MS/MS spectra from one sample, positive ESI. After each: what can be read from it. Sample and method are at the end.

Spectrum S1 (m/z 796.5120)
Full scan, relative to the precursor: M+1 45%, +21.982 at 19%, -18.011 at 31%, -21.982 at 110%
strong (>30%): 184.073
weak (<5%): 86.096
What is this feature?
Composition C43H75NO10P+; not identified further. Class: Glycerophospholipids. Confidence 0.98. It comes off at 4.7 min. Energy setting: 30.
Peak formulas, by exact mass: m/z 86.096 C5H12N+; m/z 184.073 C5H15NO4P+
Candidates for C43H75NO10P [M]+, with the chance of each: CCCc1cc(C)c(CCCCCCCCC(=O)OCC(COP(=O)(O)OCC[N+](C)(C)C)OC(=O)CCCCCCCCc2oc(CCC)c(C)c2C)o1 (in silico), p=0.06; CCCc1cc(C)c(CCCCCCCCC(=O)OC(COC(=O)CCCCCCCCc2oc(CCC)c(C)c2C)COP(=O)(O)OCC[N+](C)(C)C)o1 (in silico), p=0.05; not listed, p=0.89

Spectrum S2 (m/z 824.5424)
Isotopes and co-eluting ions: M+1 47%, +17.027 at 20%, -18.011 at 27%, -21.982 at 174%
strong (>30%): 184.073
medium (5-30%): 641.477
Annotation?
Composition C45H79NO10P+; not identified further. Confidence 1.00. It comes off at 4.7 min. Energy setting: 30.
Peak formulas, by exact mass: m/z 184.073 C5H15NO4P+; m/z 641.477 C40H65O6+

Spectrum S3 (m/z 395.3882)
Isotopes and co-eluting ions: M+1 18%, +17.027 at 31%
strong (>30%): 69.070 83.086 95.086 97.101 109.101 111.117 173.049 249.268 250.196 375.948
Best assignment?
Composition C26H51O2+; not identified further. Confidence 0.93. It comes off at 4.6 min. Energy setting: 30.
Peak formulas, by exact mass: m/z 69.070 C5H9+; m/z 83.086 C6H11+; m/z 95.086 C7H11+; m/z 97.101 C7H13+; m/z 109.101 C8H13+; m/z 111.117 C8H15+

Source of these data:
MS platform: Thermo Orbitrap ID-X Tribrid
Study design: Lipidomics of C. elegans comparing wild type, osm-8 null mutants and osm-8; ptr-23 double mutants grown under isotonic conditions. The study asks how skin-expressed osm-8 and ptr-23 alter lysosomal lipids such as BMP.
Method: positive mode lipidomics, C18
Run type: pooled QC
Sample: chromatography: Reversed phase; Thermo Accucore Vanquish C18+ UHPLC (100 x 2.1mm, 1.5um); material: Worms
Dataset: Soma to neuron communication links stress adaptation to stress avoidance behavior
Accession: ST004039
